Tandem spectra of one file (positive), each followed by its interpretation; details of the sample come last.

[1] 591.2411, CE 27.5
93.0701	2
107.0854	2
122.0960	2
259.1670	6	C15H24NaO2+
261.1813	3
353.0472	7	C13H14NaO10+
355.0631	100	C13H16NaO10+
406.1754	3
411.2885	2
429.2990	2
591.2402	74	precursor
Annotation: C28H40NaO12+; most likely C28H40O12 as [M+Na]+. No structure assigned. Class: Prenol lipids. Estimated probability 0.91.

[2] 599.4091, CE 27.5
79.0548	18	C6H7+
81.0704	26	C6H9+
91.0549	31	C7H7+
93.0704	31	C7H9+
95.0497	18	C6H7O+
95.0863	20	C7H11+
105.0699	45	C8H9+
107.0860	40	C8H11+
119.0854	53	C9H11+
121.1015	41	C9H13+
131.0856	35	C10H11+
133.1011	32	C10H13+
142.0779	22	C11H10+•
143.0854	37	C11H11+
145.1014	33	C11H13+
147.0807	18	C10H11O+
157.1010	46	C12H13+
159.1170	24	C12H15+
165.0912	30	C10H13O2+
167.1068	19	C10H15O2+
171.1169	30	C13H15+
183.1168	20	C14H15+
197.1332	18	C15H17+
209.1328	20	C16H17+
221.1534	58	C14H21O2+
233.1539	36	C15H21O2+
507.3477	90	C33H47O4+ (C7H8 lost)
599.4091	100	precursor
Annotation: Composition C40H55O4+; not identified further. Class: Prenol lipids. Estimated probability 0.99.

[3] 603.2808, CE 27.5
91.0547	5	C7H7+
107.0733	16	C7H9N+•
122.0965	100	C8H12N+
148.1121	7	C10H14N+
150.0912	50	C9H12NO+
176.1069	9	C11H14NO+
204.1017	13	C12H14NO2+
225.1019	5	C14H13N2O+
259.1077	25	C14H15N2O3+
260.0912	10	C14H14NO4+
285.0991	5	C14H13N4O3+
301.1414	6
312.1099	7
313.1194	39	C17H17N2O4+
373.1896	7
391.2018	13	C24H27N2O3+
418.1848	5
419.1947	8
430.1737	8
434.2097	12
436.1860	19	C24H26N3O5+
462.2021	45	C26H28N3O5+
463.2106	66
464.2142	8
557.2740	8
567.2580	6
575.2862	7	C32H39N4O6+ (CO lost)
585.2691	31
Annotation: C33H39N4O7+; most likely C33H38N4O7 as [M+H]+. No structure assigned. Class: Tetrapyrroles and derivatives. Estimated probability 0.97.
Chance of each structure for C33H38N4O7 [M+H]+: C=CC1=C(C)C(=O)NC1Cc1[nH]c(Cc2[nH]c3c(c2C)C(=O)C(=O)C3=C2NC(C(=O)O)C(C)C2CCC(=O)O)c(CC)c1C (10%) | none of these (90%)

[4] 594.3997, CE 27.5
55.0550	46	C4H7+
67.0549	75	C5H7+
69.0706	34	C5H9+
79.0549	77	C6H7+
81.0340	30	C5H5O+
81.0705	81	C6H9+
83.0861	42	C6H11+
91.0548	98	C7H7+
93.0704	85	C7H9+
95.0497	37	C6H7O+
95.0860	48	C7H11+
105.0702	100	C8H9+
107.0859	51	C8H11+
109.1014	33	C8H13+
117.0701	30	C9H9+
119.0857	58	C9H11+
121.1014	28	C9H13+
131.0856	33	C10H11+
133.1010	56	C10H13+
135.1169	27	C10H15+
145.1013	36	C11H13+
147.1168	44	C11H15+
159.1169	33	C12H15+
259.2053	72	C18H27O+
283.1536	50	C15H23O5+
333.2411	40
541.3534	43	C33H49O6+ (2 H2O + NH3 lost)
559.3591	37
Annotation: C33H56NO8+; most likely C33H52O8 as [M+NH4]+. No structure assigned. Estimated probability 0.98.

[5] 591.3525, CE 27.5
69.0707	11	C5H9+
81.0705	14	C6H9+
85.0289	25	C4H5O2+
91.0547	6	C7H7+
93.0704	8	C7H9+
95.0860	11	C7H11+
105.0702	10	C8H9+
107.0858	12	C8H11+
109.1016	10	C8H13+
119.0855	8	C9H11+
127.0392	7	C6H7O3+
131.0857	9	C10H11+
143.0853	9	C11H11+
145.0494	7	C6H9O4+
145.1012	11	C11H13+
157.1012	8	C12H13+
171.1162	6	C13H15+
173.0962	6	C12H13O+
183.1168	6	C14H15+
199.1483	7	C15H19+
283.1688	10	C19H23O2+
285.1845	16	C19H25O2+
301.1793	67	C19H25O3+
337.2153	6	C23H29O2+
355.2264	20	C23H31O3+
393.2779	8	C27H37O2+
411.2886	100	C27H39O3+
429.2993	78	C27H41O4+
Annotation: Composition C33H51O9+; not identified further. Estimated probability 0.99.

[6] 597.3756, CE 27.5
55.0551	2	C4H7+
57.0344	1	C3H5O+
67.0550	3	C5H7+
69.0707	1	C5H9+
79.0548	4	C6H7+
81.0704	3	C6H9+
83.0863	1	C6H11+
91.0547	3	C7H7+
93.0703	3	C7H9+
95.0497	1	C6H7O+
95.0861	2	C7H11+
105.0702	3	C8H9+
107.0861	1	C8H11+
117.0702	1	C9H9+
119.0857	2	C9H11+
121.1015	1	C9H13+
131.0862	1	C10H11+
133.1008	1	C10H13+
135.1168	1	C10H15+
145.1011	1	C11H13+
147.1173	1	C11H15+
157.1013	1	C12H13+
159.1171	1	C12H15+
247.1302	5	C13H20NaO3+
303.1561	4	C16H24NaO4+
317.2085	4	C18H30NaO3+
373.2347	4	C21H34NaO4+
597.3756	100	precursor
Annotation: C34H54NaO7+; most likely C34H54O7 as [M+Na]+. No structure assigned. Estimated probability 0.94.

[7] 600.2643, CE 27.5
85.0290	2
107.0494	7	C7H7O+
128.0620	2
129.0697	5	C10H9+
131.0854	6	C10H11+
141.0703	2
144.0567	2
145.0651	2
157.0647	3
159.0804	11	C11H11O+
161.0960	3
170.0728	2
171.0797	3
187.0753	9	C12H11O2+
189.0910	3
203.0697	2
204.0780	5
219.1012	2
231.1011	3
249.1118	100	C14H17O4+
250.1155	3
Annotation: C28H42NO13+; most likely C28H38O13 as [M+NH4]+. No structure assigned. Class: Lignan glycosides. Estimated probability 1.00.
Chance of each structure for C28H38O13 [M+NH4]+: Lyoniresinol 9'-glucoside, COc1cc(C2c3c(cc(OC)c(O)c3OC)CC(CO)C2COC2OC(CO)C(O)C(O)C2O)cc(OC)c1O (26%) | Lyoniresinol 9-glucoside, COc1cc(C2c3c(cc(OC)c(O)c3OC)CC(COC3OC(CO)C(O)C(O)C3O)C2CO)cc(OC)c1O (7%) | none of these (67%)

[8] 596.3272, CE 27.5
55.0550	54	C4H7+
57.0343	21	C3H5O+
67.0550	100	C5H7+
69.0707	14	C5H9+
79.0548	29	C6H7+
81.0341	14	C5H5O+
81.0705	39	C6H9+
83.0499	16	C5H7O+
83.0861	19	C6H11+
85.0290	22	C4H5O2+
91.0546	17	C7H7+
93.0703	18	C7H9+
95.0860	15	C7H11+
97.1016	39	C7H13+
107.0859	20	C8H11+
109.1015	82	C8H13+
125.0962	48	C8H13O+
153.1279	10	C10H17O+
155.1064	11	C9H15O2+
163.1116	18	C11H15O+
173.1174	44	C9H17O3+
209.1169	12	C12H17O3+
227.1280	14	C12H19O4+
229.1433	72	C12H21O4+
257.1387	22	C13H21O5+
283.1539	16	C15H23O5+
301.1642	36	C15H25O6+
319.1740	12
Annotation: C27H50NO13+; most likely C27H46O13 as [M+NH4]+. No structure assigned. Estimated probability 0.93.

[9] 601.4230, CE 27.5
67.0551	20	C5H7+
79.0550	27	C6H7+
81.0705	31	C6H9+
91.0547	44	C7H7+
93.0704	62	C7H9+
95.0496	17	C6H7O+
95.0861	35	C7H11+
105.0702	67	C8H9+
107.0859	30	C8H11+
109.0652	17	C7H9O+
119.0857	67	C9H11+
121.1015	30	C9H13+
123.0807	30	C8H11O+
131.0855	28	C10H11+
133.1011	32	C10H13+
135.0805	20	C9H11O+
137.0959	24	C9H13O+
143.0856	25	C11H11+
145.1012	41	C11H13+
147.0803	44	C10H11O+
151.0752	24	C9H11O2+
157.1013	37	C12H13+
159.1169	25	C12H15+
165.0911	73	C10H13O2+
171.1173	19	C13H15+
203.1433	23	C14H19O+
221.1534	100	C14H21O2+
601.4223	31	precursor
Annotation: Composition C40H57O4+; not identified further. Class: Prenol lipids. Estimated probability 0.98.

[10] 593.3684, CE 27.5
67.0549	5	C5H7+
69.0706	12	C5H9+
81.0705	6	C6H9+
85.0290	5	C4H5O2+
93.0704	7	C7H9+
95.0859	10	C7H11+
105.0703	5	C8H9+
107.0861	5	C8H11+
109.1015	11	C8H13+
119.0858	6	C9H11+
131.0858	4	C10H11+
143.0856	6	C11H11+
145.1012	8	C11H13+
157.1011	6	C12H13+
171.1161	4
173.0961	6	C12H13O+
199.1482	4
209.1332	5	C16H17+
239.1799	5	C18H23+
267.1740	26	C19H23O+
285.1846	100	C19H25O2+
286.1909	7
339.2310	7	C23H31O2+
377.2832	4
395.2941	83	C27H39O2+
396.2983	5
413.3044	39	C27H41O3+
431.3151	33	C27H43O4+
Annotation: Composition C33H53O9+; not identified further. Class: Steroids and steroid derivatives. Estimated probability 1.00.

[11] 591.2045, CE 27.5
67.0550	1	C5H7+
81.0342	1	C5H5O+
85.0290	1	C4H5O2+
91.0549	1	C7H7+
95.0108	1	C3H4NaO2+
96.0188	1
97.0287	1	C5H5O2+
106.0415	1
113.0210	2	C3H6NaO3+
121.0651	1	C8H9O+
137.0598	2	C8H9O2+
149.0599	1	C9H9O2+
149.0727	1
151.0392	1	C8H7O3+
151.0752	1	C9H11O2+
179.0703	1	C10H11O3+
181.0855	1	C10H13O3+
185.0422	2	C6H10NaO5+
201.0367	4	C6H10NaO6+
202.0598	1
203.0524	15	C6H12NaO6+
217.0474	1	C10H10NaO4+
232.0703	14	C11H13NaO4+•
232.0928	1
233.0778	3	C11H14NaO4+
381.1293	4
411.1426	1	C21H24NaO7+
591.2036	100	precursor
Annotation: C27H36NaO13+; most likely C27H36O13 as [M+Na]+. No structure assigned. Estimated probability 0.92.
Chance of each structure for C27H36O13 [M+Na]+: Guaiacylglycerol beta-sinapyl ether 7-O-glucoside, COc1cc(C(OC2OC(CO)C(O)C(O)C2O)C(CO)Oc2c(OC)cc(C=CCO)cc2OC)ccc1O (46%) | COc1cc(C=CCO)ccc1OC(CO)C(OC1OC(CO)C(O)C(O)C1O)c1cc(OC)c(O)c(OC)c1 (13%) | Citrusin B, COc1cc(C(O)C(CO)Oc2c(OC)cc(C=CCO)cc2OC)ccc1OC1OC(CO)C(O)C(O)C1O (6%) | none of these (35%)

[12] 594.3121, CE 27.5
59.0500	17	C3H7O+
69.0342	22	C4H5O+
81.0705	25	C6H9+
85.0290	100	C4H5O2+
93.0704	15	C7H9+
95.0860	43	C7H11+
97.0288	31	C5H5O2+
105.0703	22	C8H9+
107.0858	22	C8H11+
119.0857	19	C9H11+
123.0805	11	C8H11O+
123.1170	13	C9H15+
125.0962	19	C8H13O+
127.0391	23	C6H7O3+
133.1012	26	C10H13+
137.1323	11	C10H17+
141.0905	11	C8H13O2+
145.0494	42	C6H9O4+
147.1166	25	C11H15+
163.0601	25	C6H11O5+
165.1272	54	C11H17O+
183.1378	67	C11H19O2+
217.1582	13	C15H21O+
235.1688	30	C15H23O2+
327.1799	29	C17H27O6+
412.2918	12	C19H42NO8+
414.3085	17
432.3177	11
Annotation: C27H48NO13+; most likely C27H44O13 as [M+NH4]+. No structure assigned. Estimated probability 0.96.

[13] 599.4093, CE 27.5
67.0550	25	C5H7+
79.0550	17	C6H7+
81.0705	21	C6H9+
91.0549	32	C7H7+
93.0704	41	C7H9+
95.0496	20	C6H7O+
95.0859	26	C7H11+
105.0702	62	C8H9+
107.0859	44	C8H11+
119.0857	47	C9H11+
121.1013	48	C9H13+
131.0856	28	C10H11+
133.1013	23	C10H13+
143.0852	28	C11H11+
145.1013	36	C11H13+
147.0804	25	C10H11O+
157.1014	50	C12H13+
159.1172	18	C12H15+
165.0906	26	C10H13O2+
167.1069	17	C10H15O2+
169.1011	21	C13H13+
171.1171	27	C13H15+
183.1164	24	C14H15+
197.1329	19	C15H17+
221.1534	56	C14H21O2+
233.1532	40	C15H21O2+
507.3470	82	C33H47O4+ (C7H8 lost)
599.4071	100	precursor
Annotation: Composition C40H55O4+; not identified further. Class: Prenol lipids. Estimated probability 0.96.

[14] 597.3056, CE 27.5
69.0706	32	C5H9+
79.0549	12	C6H7+
81.0705	37	C6H9+
93.0703	16	C7H9+
97.0652	22	C6H9O+
99.0808	20	C6H11O+
105.0701	16	C8H9+
107.0858	12	C8H11+
123.0806	36	C8H11O+
125.0962	11	C8H13O+
131.0858	11	C10H11+
145.1009	15	C11H13+
153.0181	100	C7H5O4+
171.0805	11	C12H11O+
173.0960	25	C12H13O+
191.1062	15	C12H15O2+
225.1270	18	C16H17O+
265.1588	15	C19H21O+
283.1689	45	C19H23O2+
313.2151	16
353.2107	18	C23H29O3+
391.2624	13	C27H35O2+
409.2731	40	C27H37O3+
427.2848	15	C27H39O4+
453.1908	43	C26H29O7+
523.2321	47	C30H35O8+ (C4H10O lost)
579.2940	27	C34H43O8+ (H2O lost)
597.3076	22	precursor
Annotation: Composition C34H45O9+; not identified further. Class: Steroids and steroid derivatives. Estimated probability 0.95.

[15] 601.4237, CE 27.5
55.0552	24	C4H7+
57.0707	30	C4H9+
67.0550	35	C5H7+
69.0707	23	C5H9+
79.0550	35	C6H7+
81.0705	46	C6H9+
89.0602	60
91.0547	55	C7H7+
93.0704	67	C7H9+
95.0498	28	C6H7O+
95.0861	47	C7H11+
105.0702	100	C8H9+
107.0860	69	C8H11+
109.1015	29	C8H13+
119.0857	96	C9H11+
121.1013	72	C9H13+
131.0856	46	C10H11+
133.0857	30
133.1011	45	C10H13+
143.0858	39	C11H11+
145.1012	69	C11H13+
147.1169	26	C11H15+
157.1011	54	C12H13+
159.1168	34	C12H15+
167.1068	37	C10H15O2+
171.1166	31	C13H15+
197.1331	27	C15H17+
233.1539	29	C15H21O2+
Annotation: Composition C40H57O4+; not identified further. Estimated probability 0.99.

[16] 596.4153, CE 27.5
57.0342	33	C3H5O+
67.0550	80	C5H7+
79.0549	75	C6H7+
81.0342	52	C5H5O+
81.0705	65	C6H9+
83.0498	23	C5H7O+
85.0290	24	C4H5O2+
91.0548	100	C7H7+
93.0705	73	C7H9+
95.0495	43	C6H7O+
95.0859	34	C7H11+
104.1071	38
105.0701	87	C8H9+
107.0857	44	C8H11+
117.0699	23	C9H9+
119.0856	65	C9H11+
121.1010	23	C9H13+
131.0854	23	C10H11+
133.1012	65	C10H13+
145.1016	31	C11H13+
147.1165	39	C11H15+
157.1008	23	C12H13+
193.1219	39	C12H17O2+
211.1326	40	C12H19O3+
259.2047	52
285.1694	44	C15H25O5+
333.2422	52	C21H33O3+
543.3663	26
Annotation: Composition C33H58NO8+; not identified further. Estimated probability 1.00.

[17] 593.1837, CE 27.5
148.0131	2	C6H5NaO3+•
153.0184	1	C7H5O4+
192.0028	10	C7H5NaO5+•
204.0756	1	C10H13NaO3+•
291.0467	1
309.0573	1	C12H14NaO8+
319.0428	1	C13H12NaO8+
337.0528	6	C13H14NaO9+
353.0503	1	C15H13O10+
395.0948	1	C16H20NaO10+
411.0927	1	C18H19O11+
593.1830	100	precursor
Annotation: C26H34NaO14+; most likely C26H34O14 as [M+Na]+. No structure assigned. Class: Benzene and substituted derivatives. Estimated probability 0.98.

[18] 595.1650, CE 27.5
121.0284	37	C7H5O2+
294.0522	19	C17H10O5+•
295.0597	80	C17H11O5+
307.0597	44	C18H11O5+
308.0674	21	C18H12O5+•
321.0750	32	C19H13O5+
325.0702	100	C18H13O6+
335.0903	15
337.0701	68	C19H13O6+
349.0700	30
351.0858	20	C20H15O6+
355.0807	21	C19H15O7+
361.0693	16
379.0806	58
391.0805	29
403.0808	22
409.0909	44
421.0916	26
427.1024	42	C22H19O9+
439.1019	33
457.1123	88	C23H21O10+
475.1233	20	C23H23O11+
481.1120	30	C25H21O10+
499.1227	20	C25H23O11+ (C2H8O4 lost)
511.1230	20	C26H23O11+ (CH8O4 lost)
523.1226	23	C27H23O11+ (H8O4 lost)
541.1328	24	C27H25O12+ (3 H2O lost)
559.1433	18	C27H27O13+ (2 H2O lost)
Annotation: [M+H]+, C27H30O15, c1(-c2ccc(O)cc2)cc(=O)c2c(O)c(C3OC(CO)C(O)C(O)C3O)c(O)c(C3OC(CO)C(O)C(O)C3O)c2o1, Vicenin 2 [level 2]. Class: Phenylpropanoids and polyketides > Flavonoids.

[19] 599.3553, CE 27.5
55.0551	5	C4H7+
67.0550	5	C5H7+
69.0706	2	C5H9+
79.0548	5	C6H7+
81.0704	5	C6H9+
83.0861	3	C6H11+
91.0546	6	C7H7+
93.0704	9	C7H9+
95.0497	3	C6H7O+
95.0861	5	C7H11+
105.0702	6	C8H9+
107.0859	6	C8H11+
109.1014	2	C8H13+
119.0858	6	C9H11+
121.1014	5	C9H13+
131.0855	4	C10H11+
133.1013	4	C10H13+
143.0854	3	C11H11+
145.1011	4	C11H13+
157.1016	3	C12H13+
159.1166	2	C12H15+
167.1066	6	C10H15O2+
171.1172	2	C13H15+
221.1539	5	C14H21O2+
233.1525	3	C13H22NaO2+
317.2083	5	C18H30NaO3+
373.2347	7	C21H34NaO4+
599.3527	100	precursor
Annotation: C33H52NaO8+; most likely C33H52O8 as [M+Na]+. No structure assigned. Estimated probability 0.95.

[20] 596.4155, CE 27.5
55.0550	28	C4H7+
57.0344	18	C3H5O+
67.0550	80	C5H7+
69.0707	26	C5H9+
79.0548	65	C6H7+
81.0341	22	C5H5O+
81.0704	100	C6H9+
83.0861	28	C6H11+
91.0547	54	C7H7+
93.0704	67	C7H9+
95.0496	23	C6H7O+
95.0860	43	C7H11+
105.0701	45	C8H9+
107.0859	41	C8H11+
119.0855	31	C9H11+
121.1012	38	C9H13+
131.0854	19	C10H11+
133.1014	32	C10H13+
135.1169	27	C10H15+
149.1326	18	C11H17+
179.1425	34	C12H19O+
269.1749	49	C15H25O4+
275.2016	21	C18H27O2+
277.2150	29
285.1686	31
463.3066	52	C27H43O6+
543.3647	18
561.3800	40	C33H53O7+ (H2O + NH3 lost)
Annotation: C33H58NO8+; most likely C33H54O8 as [M+NH4]+. No structure assigned. Estimated probability 0.96.

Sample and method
Species named by the depositors: Stachyurus yunnanensis
Instrument: Q Exactive
Title: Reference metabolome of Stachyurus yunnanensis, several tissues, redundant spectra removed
